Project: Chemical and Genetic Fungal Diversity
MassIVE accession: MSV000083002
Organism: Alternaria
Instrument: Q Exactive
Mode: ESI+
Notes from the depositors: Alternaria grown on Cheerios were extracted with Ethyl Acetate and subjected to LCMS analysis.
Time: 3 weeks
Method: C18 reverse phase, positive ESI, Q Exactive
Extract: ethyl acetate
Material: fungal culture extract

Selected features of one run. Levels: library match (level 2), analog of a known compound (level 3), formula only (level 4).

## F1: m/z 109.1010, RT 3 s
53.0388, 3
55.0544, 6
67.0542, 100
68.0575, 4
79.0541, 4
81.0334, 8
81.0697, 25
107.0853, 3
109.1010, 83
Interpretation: Ion formula C8H13+; adduct and structure open.
Peak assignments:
- 55.0544 = C4H7+ (C4H6 lost)
- 67.0542 = C5H7+ (C3H6 lost)
- 79.0541 = C6H7+ (C2H6 lost)
- 81.0697 = C6H9+ (C2H4 lost)
- 109.1010 = precursor

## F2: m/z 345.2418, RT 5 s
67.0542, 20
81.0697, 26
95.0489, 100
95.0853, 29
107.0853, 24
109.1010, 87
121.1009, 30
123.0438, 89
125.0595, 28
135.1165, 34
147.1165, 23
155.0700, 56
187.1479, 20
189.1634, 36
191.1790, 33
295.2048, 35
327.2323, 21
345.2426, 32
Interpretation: Ion formula C22H33O3+; adduct and structure open. Likely class: Prenol lipids.
Peak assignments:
- 67.0542 = C5H7+
- 81.0697 = C6H9+
- 95.0489 = C6H7O+
- 95.0853 = C7H11+
- 107.0853 = C8H11+
- 109.1010 = C8H13+
- 123.0438 = C7H7O2+
- 125.0595 = C7H9O2+
- 135.1165 = C10H15+
- 155.0700 = C8H11O3+
- 187.1479 = C14H19+
- 189.1634 = C14H21+
- 191.1790 = C14H23+
- 295.2048 = C21H27O+ (CH6O2 lost)
- 327.2323 = C22H31O2+ (H2O lost)
- 345.2426 = precursor

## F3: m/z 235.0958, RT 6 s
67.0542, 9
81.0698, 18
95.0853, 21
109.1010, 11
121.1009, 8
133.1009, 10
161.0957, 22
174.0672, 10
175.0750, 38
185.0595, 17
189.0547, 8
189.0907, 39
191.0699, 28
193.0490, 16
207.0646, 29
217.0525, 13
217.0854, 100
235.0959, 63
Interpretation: Likely formula C13H14O4 ([M+H]+, ion C13H15O4+).
Peak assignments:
- 67.0542 = C5H7+
- 81.0698 = C6H9+
- 95.0853 = C7H11+
- 161.0957 = C11H13O+ (C2H2O3 lost)
- 174.0672 = C11H10O2+•
- 175.0750 = C11H11O2+ (C2H4O2 lost)
- 185.0595 = C12H9O2+ (CH6O2 lost)
- 189.0547 = C11H9O3+ (C2H6O lost)
- 189.0907 = C12H13O2+ (CH2O2 lost)
- 191.0699 = C11H11O3+ (C2H4O lost)
- 193.0490 = C10H9O4+ (C3H6 lost)
- 207.0646 = C11H11O4+ (C2H4 lost)
- 217.0854 = C13H13O3+ (H2O lost)
- 235.0959 = precursor

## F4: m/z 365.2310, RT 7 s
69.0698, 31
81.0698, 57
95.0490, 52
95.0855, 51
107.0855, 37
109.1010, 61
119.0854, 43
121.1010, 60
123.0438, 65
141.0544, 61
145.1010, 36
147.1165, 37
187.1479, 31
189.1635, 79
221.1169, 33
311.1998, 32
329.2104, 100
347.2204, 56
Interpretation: Ion formula C21H33O5+; adduct and structure open.
Peak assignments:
- 69.0698 = C5H9+
- 81.0698 = C6H9+
- 95.0490 = C6H7O+
- 95.0855 = C7H11+
- 107.0855 = C8H11+
- 109.1010 = C8H13+
- 119.0854 = C9H11+
- 123.0438 = C7H7O2+
- 141.0544 = C7H9O3+
- 145.1010 = C11H13+
- 187.1479 = C14H19+
- 189.1635 = C14H21+
- 221.1169 = C13H17O3+
- 311.1998 = C21H27O2+ (3 H2O lost)
- 329.2104 = C21H29O3+ (2 H2O lost)
- 347.2204 = C21H31O4+ (H2O lost)

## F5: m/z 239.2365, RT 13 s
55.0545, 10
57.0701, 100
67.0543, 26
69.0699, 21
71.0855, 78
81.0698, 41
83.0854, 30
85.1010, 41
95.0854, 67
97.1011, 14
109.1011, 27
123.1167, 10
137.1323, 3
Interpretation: Ion formula C16H31O+; adduct and structure open. Likely class: Fatty Acyls.
Peak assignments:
- 55.0545 = C4H7+
- 57.0701 = C4H9+
- 67.0543 = C5H7+
- 69.0699 = C5H9+
- 71.0855 = C5H11+
- 81.0698 = C6H9+
- 83.0854 = C6H11+
- 85.1010 = C6H13+
- 95.0854 = C7H11+
- 97.1011 = C7H13+
- 109.1011 = C8H13+
- 123.1167 = C9H15+

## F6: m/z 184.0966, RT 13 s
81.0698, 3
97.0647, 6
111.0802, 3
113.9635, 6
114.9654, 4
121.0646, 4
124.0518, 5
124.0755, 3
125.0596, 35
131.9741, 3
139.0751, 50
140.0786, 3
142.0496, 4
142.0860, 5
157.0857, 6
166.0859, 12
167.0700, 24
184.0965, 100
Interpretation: Likely formula C9H13NO3 ([M+H]+, ion C9H14NO3+).
Peak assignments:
- 81.0698 = C6H9+
- 97.0647 = C6H9O+ (C3H5NO2 lost)
- 111.0802 = C7H11O+ (C2H3NO2 lost)
- 121.0646 = C8H9O+ (CH5NO2 lost)
- 124.0518 = C7H8O2+•
- 124.0755 = C7H10NO+ (C2H4O2 lost)
- 125.0596 = C7H9O2+ (C2H5NO lost)
- 139.0751 = C8H11O2+ (CH3NO lost)
- 142.0496 = C6H8NO3+ (C3H6 lost)
- 142.0860 = C7H12NO2+ (C2H2O lost)
- 157.0857 = C8H13O3+ (HCN lost)
- 166.0859 = C9H12NO2+ (H2O lost)
- 167.0700 = C9H11O3+ (NH3 lost)
- 184.0965 = precursor
Structure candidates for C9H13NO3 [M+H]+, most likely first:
- 0.15 3-Aipta, CC(=O)C1=C(O)C(C(C)C)NC1=O
- 0.85 not listed

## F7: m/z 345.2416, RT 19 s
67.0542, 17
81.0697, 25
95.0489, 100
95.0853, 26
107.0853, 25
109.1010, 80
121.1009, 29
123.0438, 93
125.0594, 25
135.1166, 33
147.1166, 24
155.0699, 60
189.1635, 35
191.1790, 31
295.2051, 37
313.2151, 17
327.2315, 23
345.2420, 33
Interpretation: Ion formula C22H33O3+; adduct and structure open. Likely class: Prenol lipids.
Peak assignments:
- 67.0542 = C5H7+
- 81.0697 = C6H9+
- 95.0489 = C6H7O+
- 95.0853 = C7H11+
- 107.0853 = C8H11+
- 109.1010 = C8H13+
- 123.0438 = C7H7O2+
- 125.0594 = C7H9O2+
- 135.1166 = C10H15+
- 155.0699 = C8H11O3+
- 189.1635 = C14H21+
- 191.1790 = C14H23+
- 295.2051 = C21H27O+ (CH6O2 lost)
- 313.2151 = C21H29O2+ (CH4O lost)
- 327.2315 = C22H31O2+ (H2O lost)
- 345.2420 = precursor

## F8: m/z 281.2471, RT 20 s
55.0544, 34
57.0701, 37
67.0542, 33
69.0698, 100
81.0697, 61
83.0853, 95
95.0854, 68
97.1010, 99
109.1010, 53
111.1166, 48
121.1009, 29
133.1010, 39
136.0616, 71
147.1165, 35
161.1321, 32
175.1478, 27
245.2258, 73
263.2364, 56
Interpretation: Ion formula C18H33O2+; adduct and structure open. Likely class: Fatty Acyls.
Peak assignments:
- 55.0544 = C4H7+
- 57.0701 = C4H9+
- 67.0542 = C5H7+
- 69.0698 = C5H9+
- 81.0697 = C6H9+
- 83.0853 = C6H11+
- 95.0854 = C7H11+
- 97.1010 = C7H13+
- 109.1010 = C8H13+
- 111.1166 = C8H15+
- 245.2258 = C18H29+ (2 H2O lost)
- 263.2364 = C18H31O+ (H2O lost)

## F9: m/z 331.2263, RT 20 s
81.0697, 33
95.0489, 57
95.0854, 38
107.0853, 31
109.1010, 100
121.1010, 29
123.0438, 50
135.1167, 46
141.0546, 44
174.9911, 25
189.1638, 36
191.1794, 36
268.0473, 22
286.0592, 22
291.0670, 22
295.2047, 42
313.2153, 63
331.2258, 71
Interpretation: Ion formula C21H31O3+; adduct and structure open. Likely class: Prenol lipids.
Peak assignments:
- 81.0697 = C6H9+
- 95.0489 = C6H7O+
- 95.0854 = C7H11+
- 107.0853 = C8H11+
- 109.1010 = C8H13+
- 123.0438 = C7H7O2+
- 135.1167 = C10H15+
- 141.0546 = C7H9O3+
- 189.1638 = C14H21+
- 191.1794 = C14H23+
- 295.2047 = C21H27O+ (2 H2O lost)
- 313.2153 = C21H29O2+ (H2O lost)
- 331.2258 = precursor

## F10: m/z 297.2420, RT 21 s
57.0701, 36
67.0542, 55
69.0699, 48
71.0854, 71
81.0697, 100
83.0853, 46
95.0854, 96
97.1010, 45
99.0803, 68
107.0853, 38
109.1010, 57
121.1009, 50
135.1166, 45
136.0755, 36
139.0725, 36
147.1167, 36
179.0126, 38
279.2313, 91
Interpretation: Ion formula C18H33O3+; adduct and structure open.
Peak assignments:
- 57.0701 = C4H9+
- 67.0542 = C5H7+
- 69.0699 = C5H9+
- 71.0854 = C5H11+
- 81.0697 = C6H9+
- 83.0853 = C6H11+
- 95.0854 = C7H11+
- 97.1010 = C7H13+
- 99.0803 = C6H11O+
- 107.0853 = C8H11+
- 109.1010 = C8H13+
- 135.1166 = C10H15+
- 279.2313 = C18H31O2+ (H2O lost)

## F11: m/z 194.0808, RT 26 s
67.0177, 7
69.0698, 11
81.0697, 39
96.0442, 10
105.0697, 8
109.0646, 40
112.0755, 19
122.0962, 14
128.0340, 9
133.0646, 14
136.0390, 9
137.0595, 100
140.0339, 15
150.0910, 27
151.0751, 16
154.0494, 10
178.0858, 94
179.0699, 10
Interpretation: Ion formula C10H12NO3+; adduct and structure open.
Peak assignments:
- 67.0177 = C4H3O+
- 69.0698 = C5H9+
- 81.0697 = C6H9+
- 96.0442 = C5H6NO+ (C5H6O2 lost)
- 105.0697 = C8H9+ (C2H3NO3 lost)
- 109.0646 = C7H9O+ (C3H3NO2 lost)
- 112.0755 = C6H10NO+ (C4H2O2 lost)
- 122.0962 = C8H12N+ (C2O3 lost)
- 128.0340 = C5H6NO3+ (C5H6 lost)
- 133.0646 = C9H9O+ (CH3NO2 lost)
- 136.0390 = C7H6NO2+ (C3H6O lost)
- 137.0595 = C8H9O2+ (C2H3NO lost)
- 140.0339 = C6H6NO3+ (C4H6 lost)
- 150.0910 = C9H12NO+ (CO2 lost)
- 151.0751 = C9H11O2+ (HNCO lost)
- 154.0494 = C7H8NO3+ (C3H4 lost)

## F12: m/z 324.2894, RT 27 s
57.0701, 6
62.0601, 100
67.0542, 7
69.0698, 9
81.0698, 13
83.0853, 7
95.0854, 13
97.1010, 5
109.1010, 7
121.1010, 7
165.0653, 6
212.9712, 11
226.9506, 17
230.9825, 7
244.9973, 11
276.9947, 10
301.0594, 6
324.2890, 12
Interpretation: N-acylethanolamine; NAE 18:2; C20H37NO2; [M+H]+. Double-bond position and branching are not determined.
Peak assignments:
- 57.0701 = C4H9+
- 62.0601 = C2H8NO+
- 67.0542 = C5H7+
- 69.0698 = C5H9+
- 81.0698 = C6H9+
- 83.0853 = C6H11+
- 95.0854 = C7H11+
- 97.1010 = C7H13+
- 109.1010 = C8H13+
- 324.2890 = precursor

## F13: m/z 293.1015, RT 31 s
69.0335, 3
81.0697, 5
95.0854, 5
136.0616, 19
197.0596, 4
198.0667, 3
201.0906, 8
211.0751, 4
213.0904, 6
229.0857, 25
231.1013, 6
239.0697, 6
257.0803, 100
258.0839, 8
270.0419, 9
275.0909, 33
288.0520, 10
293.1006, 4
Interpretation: C15H16O6, [M+H]+: Altenuene or an isomer (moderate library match). O=C1OC2(C)CC(O)C(O)C=C2c2cc(OC)cc(O)c21. Compound class: Organoheterocyclic compounds > Benzopyrans.
Peak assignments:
- 69.0335 = C4H5O+
- 197.0596 = C13H9O2+ (C2H8O4 lost)
- 201.0906 = C13H13O2+ (C2H4O4 lost)
- 211.0751 = C14H11O2+ (CH6O4 lost)
- 213.0904 = C14H13O2+ (CH4O4 lost)
- 229.0857 = C14H13O3+ (CH2O2 + H2O lost)
- 231.1013 = C14H15O3+ (CH2O3 lost)
- 239.0697 = C15H11O3+ (3 H2O lost)
- 257.0803 = C15H13O4+ (2 H2O lost)
- 275.0909 = C15H15O5+ (H2O lost)
- 293.1006 = precursor

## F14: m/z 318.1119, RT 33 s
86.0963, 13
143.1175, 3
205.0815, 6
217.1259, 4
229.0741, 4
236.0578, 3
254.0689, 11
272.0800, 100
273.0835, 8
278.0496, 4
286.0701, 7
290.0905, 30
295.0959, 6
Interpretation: No annotation.

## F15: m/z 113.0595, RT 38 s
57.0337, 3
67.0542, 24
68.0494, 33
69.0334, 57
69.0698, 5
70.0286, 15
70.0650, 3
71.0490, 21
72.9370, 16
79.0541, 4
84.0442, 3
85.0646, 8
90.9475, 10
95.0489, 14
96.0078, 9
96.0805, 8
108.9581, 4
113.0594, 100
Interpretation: Ion formula C6H9O2+; adduct and structure open. May be an in-source fragment.
Peak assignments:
- 57.0337 = C3H5O+ (C3H4O lost)
- 67.0542 = C5H7+ (CH2O2 lost)
- 69.0334 = C4H5O+ (C2H4O lost)
- 69.0698 = C5H9+ (CO2 lost)
- 71.0490 = C4H7O+ (C2H2O lost)
- 85.0646 = C5H9O+ (CO lost)
- 95.0489 = C6H7O+ (H2O lost)
- 113.0594 = precursor

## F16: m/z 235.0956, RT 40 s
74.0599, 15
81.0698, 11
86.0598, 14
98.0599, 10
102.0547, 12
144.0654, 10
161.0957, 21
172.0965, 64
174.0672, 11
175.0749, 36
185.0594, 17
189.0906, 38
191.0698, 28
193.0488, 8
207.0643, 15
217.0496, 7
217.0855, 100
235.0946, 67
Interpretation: Likely formula C13H14O4 ([M+H]+, ion C13H15O4+).
Peak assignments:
- 81.0698 = C6H9+
- 161.0957 = C11H13O+ (C2H2O3 lost)
- 174.0672 = C11H10O2+•
- 175.0749 = C11H11O2+ (C2H4O2 lost)
- 185.0594 = C12H9O2+ (CH6O2 lost)
- 189.0906 = C12H13O2+ (CH2O2 lost)
- 191.0698 = C11H11O3+ (C2H4O lost)
- 193.0488 = C10H9O4+ (C3H6 lost)
- 207.0643 = C11H11O4+ (C2H4 lost)
- 217.0855 = C13H13O3+ (H2O lost)
- 235.0946 = precursor

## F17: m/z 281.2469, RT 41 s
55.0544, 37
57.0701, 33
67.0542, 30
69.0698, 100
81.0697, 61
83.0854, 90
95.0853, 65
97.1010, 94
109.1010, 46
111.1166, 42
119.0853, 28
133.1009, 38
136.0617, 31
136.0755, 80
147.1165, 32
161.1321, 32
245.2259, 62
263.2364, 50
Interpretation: Ion formula C18H33O2+; adduct and structure open.
Peak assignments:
- 55.0544 = C4H7+
- 57.0701 = C4H9+
- 67.0542 = C5H7+
- 69.0698 = C5H9+
- 81.0697 = C6H9+
- 83.0854 = C6H11+
- 95.0853 = C7H11+
- 97.1010 = C7H13+
- 109.1010 = C8H13+
- 111.1166 = C8H15+
- 119.0853 = C9H11+
- 245.2259 = C18H29+ (2 H2O lost)
- 263.2364 = C18H31O+ (H2O lost)

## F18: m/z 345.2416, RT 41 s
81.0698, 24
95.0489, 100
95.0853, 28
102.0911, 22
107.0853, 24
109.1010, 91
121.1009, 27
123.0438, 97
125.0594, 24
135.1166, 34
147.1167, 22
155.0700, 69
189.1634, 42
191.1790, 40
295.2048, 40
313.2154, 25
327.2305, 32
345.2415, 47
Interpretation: Ion formula C22H33O3+; adduct and structure open.
Peak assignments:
- 81.0698 = C6H9+
- 95.0489 = C6H7O+
- 95.0853 = C7H11+
- 107.0853 = C8H11+
- 109.1010 = C8H13+
- 123.0438 = C7H7O2+
- 125.0594 = C7H9O2+
- 135.1166 = C10H15+
- 155.0700 = C8H11O3+
- 189.1634 = C14H21+
- 191.1790 = C14H23+
- 295.2048 = C21H27O+ (CH6O2 lost)
- 313.2154 = C21H29O2+ (CH4O lost)
- 327.2305 = C22H31O2+ (H2O lost)
- 345.2415 = precursor

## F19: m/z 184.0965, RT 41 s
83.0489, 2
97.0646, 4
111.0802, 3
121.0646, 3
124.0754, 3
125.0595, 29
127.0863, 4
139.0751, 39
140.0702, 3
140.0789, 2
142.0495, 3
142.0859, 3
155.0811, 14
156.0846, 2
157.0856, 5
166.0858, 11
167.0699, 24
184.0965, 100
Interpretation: Likely formula C9H13NO3 ([M+H]+, ion C9H14NO3+).
Peak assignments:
- 83.0489 = C5H7O+
- 97.0646 = C6H9O+ (C3H5NO2 lost)
- 111.0802 = C7H11O+ (C2H3NO2 lost)
- 121.0646 = C8H9O+ (CH5NO2 lost)
- 124.0754 = C7H10NO+ (C2H4O2 lost)
- 125.0595 = C7H9O2+ (C2H5NO lost)
- 139.0751 = C8H11O2+ (CH3NO lost)
- 140.0702 = C7H10NO2+ (C2H4O lost)
- 142.0495 = C6H8NO3+ (C3H6 lost)
- 142.0859 = C7H12NO2+ (C2H2O lost)
- 157.0856 = C8H13O3+ (HCN lost)
- 166.0858 = C9H12NO2+ (H2O lost)
- 167.0699 = C9H11O3+ (NH3 lost)
- 184.0965 = precursor
Structure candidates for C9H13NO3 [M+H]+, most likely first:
- 0.15 3-Aipta, CC(=O)C1=C(O)C(C(C)C)NC1=O
- 0.85 not listed

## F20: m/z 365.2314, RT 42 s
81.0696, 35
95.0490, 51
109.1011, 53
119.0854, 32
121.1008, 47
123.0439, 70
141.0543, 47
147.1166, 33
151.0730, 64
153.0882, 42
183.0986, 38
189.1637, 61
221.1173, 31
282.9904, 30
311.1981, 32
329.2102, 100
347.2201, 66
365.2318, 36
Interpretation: Ion formula C21H33O5+; adduct and structure open.
Peak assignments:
- 81.0696 = C6H9+
- 95.0490 = C6H7O+
- 109.1011 = C8H13+
- 119.0854 = C9H11+
- 123.0439 = C7H7O2+
- 141.0543 = C7H9O3+
- 189.1637 = C14H21+
- 221.1173 = C13H17O3+
- 329.2102 = C21H29O3+ (2 H2O lost)
- 347.2201 = C21H31O4+ (H2O lost)
- 365.2318 = precursor

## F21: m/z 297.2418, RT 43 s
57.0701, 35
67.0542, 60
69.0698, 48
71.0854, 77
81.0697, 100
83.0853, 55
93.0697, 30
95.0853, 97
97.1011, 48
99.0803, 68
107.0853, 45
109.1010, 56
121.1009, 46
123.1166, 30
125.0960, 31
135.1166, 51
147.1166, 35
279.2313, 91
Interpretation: Ion formula C18H33O3+; adduct and structure open.
Peak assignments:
- 57.0701 = C4H9+
- 67.0542 = C5H7+
- 69.0698 = C5H9+
- 71.0854 = C5H11+
- 81.0697 = C6H9+
- 83.0853 = C6H11+
- 93.0697 = C7H9+
- 95.0853 = C7H11+
- 97.1011 = C7H13+
- 99.0803 = C6H11O+
- 107.0853 = C8H11+
- 109.1010 = C8H13+
- 123.1166 = C9H15+
- 125.0960 = C8H13O+
- 135.1166 = C10H15+
- 279.2313 = C18H31O2+ (H2O lost)

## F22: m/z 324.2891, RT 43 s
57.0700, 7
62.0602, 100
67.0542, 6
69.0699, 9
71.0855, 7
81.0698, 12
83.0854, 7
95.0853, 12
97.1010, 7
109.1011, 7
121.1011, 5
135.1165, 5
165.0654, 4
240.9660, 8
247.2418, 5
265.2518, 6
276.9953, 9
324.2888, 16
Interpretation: N-acylethanolamine; NAE 18:2; C20H37NO2; [M+H]+.
Peak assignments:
- 57.0700 = C4H9+
- 62.0602 = C2H8NO+
- 67.0542 = C5H7+
- 69.0699 = C5H9+
- 71.0855 = C5H11+
- 81.0698 = C6H9+
- 83.0854 = C6H11+
- 95.0853 = C7H11+
- 97.1010 = C7H13+
- 109.1011 = C8H13+
- 135.1165 = C10H15+
- 247.2418 = C18H31+ (C2H7NO2 lost)
- 265.2518 = C18H33O+ (C2H5NO lost)
- 324.2888 = precursor

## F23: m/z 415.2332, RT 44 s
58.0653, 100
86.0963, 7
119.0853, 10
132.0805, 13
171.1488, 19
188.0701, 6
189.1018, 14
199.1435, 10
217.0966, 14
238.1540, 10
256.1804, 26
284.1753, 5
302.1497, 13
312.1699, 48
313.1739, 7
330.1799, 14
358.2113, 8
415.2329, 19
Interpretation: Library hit: Tentoxin; C22H30N4O4; [M+H]+; CC(C)CC1NC(=O)C(C)N(C)C(=O)CNC(=O)C(=Cc2ccccc2)N(C)C1=O. Regioisomers cannot be ruled out by MS2.
Peak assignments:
- 58.0653 = C3H8N+
- 86.0963 = C5H12N+
- 132.0805 = C9H10N+
- 171.1488 = C9H19N2O+
- 188.0701 = C11H10NO2+
- 189.1018 = C11H13N2O+
- 199.1435 = C10H19N2O2+
- 217.0966 = C12H13N2O2+
- 238.1540 = C12H20N3O2+
- 256.1804 = C16H22N3+
- 284.1753 = C17H22N3O+
- 302.1497 = C16H20N3O3+
- 312.1699 = C18H22N3O2+
- 330.1799 = C18H24N3O3+ (C4H7NO lost)
- 358.2113 = C20H28N3O3+ (C2H3NO lost)
- 415.2329 = precursor

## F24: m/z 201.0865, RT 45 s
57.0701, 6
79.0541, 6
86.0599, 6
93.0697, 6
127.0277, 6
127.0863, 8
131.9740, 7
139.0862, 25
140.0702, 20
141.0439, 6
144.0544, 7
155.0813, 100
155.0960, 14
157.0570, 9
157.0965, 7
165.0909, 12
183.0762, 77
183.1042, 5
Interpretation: Ion formula probably C8H13N2O4+.
Peak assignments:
- 57.0701 = C4H9+
- 79.0541 = C6H7+
- 86.0599 = C4H8NO+
- 93.0697 = C7H9+
- 127.0863 = C6H11N2O+ (C2H2O3 lost)
- 139.0862 = C7H11N2O+ (CH2O3 lost)
- 140.0702 = C7H10NO2+ (CH3NO2 lost)
- 155.0813 = C7H11N2O2+ (CH2O2 lost)
- 157.0965 = C7H13N2O2+ (CO2 lost)
- 183.0762 = C8H11N2O3+ (H2O lost)

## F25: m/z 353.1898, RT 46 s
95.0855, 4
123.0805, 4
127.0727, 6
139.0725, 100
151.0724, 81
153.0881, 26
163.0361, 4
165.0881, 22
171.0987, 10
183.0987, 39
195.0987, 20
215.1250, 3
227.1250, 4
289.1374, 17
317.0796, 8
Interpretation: Not annotated.

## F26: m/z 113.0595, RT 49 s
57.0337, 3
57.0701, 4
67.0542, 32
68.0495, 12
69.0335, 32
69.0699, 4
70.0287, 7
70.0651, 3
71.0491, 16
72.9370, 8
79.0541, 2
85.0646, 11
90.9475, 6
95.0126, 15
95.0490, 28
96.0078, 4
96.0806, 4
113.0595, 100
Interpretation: Ion formula C6H9O2+; adduct and structure open.
Peak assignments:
- 57.0337 = C3H5O+ (C3H4O lost)
- 57.0701 = C4H9+ (C2O2 lost)
- 67.0542 = C5H7+ (CH2O2 lost)
- 69.0335 = C4H5O+ (C2H4O lost)
- 69.0699 = C5H9+ (CO2 lost)
- 71.0491 = C4H7O+ (C2H2O lost)
- 85.0646 = C5H9O+ (CO lost)
- 95.0490 = C6H7O+ (H2O lost)
- 113.0595 = precursor
Structure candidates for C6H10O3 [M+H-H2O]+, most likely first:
- 0.14 (Hydroxyethyl)methacrylate, C=C(C)C(=O)OCCO
- 0.86 not listed

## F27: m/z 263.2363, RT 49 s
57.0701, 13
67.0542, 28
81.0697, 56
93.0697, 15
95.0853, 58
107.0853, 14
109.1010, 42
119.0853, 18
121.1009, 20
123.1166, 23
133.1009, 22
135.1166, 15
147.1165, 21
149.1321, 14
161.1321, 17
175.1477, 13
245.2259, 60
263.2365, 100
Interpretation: Ion formula C18H31O+; adduct and structure open. Likely class: Fatty Acyls.
Peak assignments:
- 57.0701 = C4H9+
- 67.0542 = C5H7+
- 81.0697 = C6H9+
- 93.0697 = C7H9+
- 95.0853 = C7H11+
- 107.0853 = C8H11+
- 109.1010 = C8H13+
- 119.0853 = C9H11+
- 123.1166 = C9H15+
- 135.1166 = C10H15+
- 149.1321 = C11H17+
- 161.1321 = C12H17+
- 175.1477 = C13H19+ (C5H12O lost)
- 245.2259 = C18H29+ (H2O lost)
- 263.2365 = precursor

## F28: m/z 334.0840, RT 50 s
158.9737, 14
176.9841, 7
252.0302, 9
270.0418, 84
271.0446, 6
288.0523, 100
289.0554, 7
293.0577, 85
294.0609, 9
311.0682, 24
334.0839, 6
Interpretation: Unknown.

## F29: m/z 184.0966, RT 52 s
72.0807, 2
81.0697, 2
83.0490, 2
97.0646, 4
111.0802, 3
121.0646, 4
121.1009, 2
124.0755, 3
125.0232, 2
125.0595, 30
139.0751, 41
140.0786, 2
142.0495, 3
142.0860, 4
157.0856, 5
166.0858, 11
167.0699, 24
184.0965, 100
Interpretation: Likely formula C9H13NO3 ([M+H]+, ion C9H14NO3+).
Peak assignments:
- 72.0807 = C4H10N+
- 81.0697 = C6H9+
- 83.0490 = C5H7O+
- 97.0646 = C6H9O+ (C3H5NO2 lost)
- 111.0802 = C7H11O+ (C2H3NO2 lost)
- 121.0646 = C8H9O+ (CH5NO2 lost)
- 124.0755 = C7H10NO+ (C2H4O2 lost)
- 125.0232 = C6H5O3+ (C3H9N lost)
- 125.0595 = C7H9O2+ (C2H5NO lost)
- 139.0751 = C8H11O2+ (CH3NO lost)
- 142.0495 = C6H8NO3+ (C3H6 lost)
- 142.0860 = C7H12NO2+ (C2H2O lost)
- 157.0856 = C8H13O3+ (HCN lost)
- 166.0858 = C9H12NO2+ (H2O lost)
- 167.0699 = C9H11O3+ (NH3 lost)
- 184.0965 = precursor
Structure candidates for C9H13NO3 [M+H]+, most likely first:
- 0.15 3-Aipta, CC(=O)C1=C(O)C(C(C)C)NC1=O
- 0.85 not listed
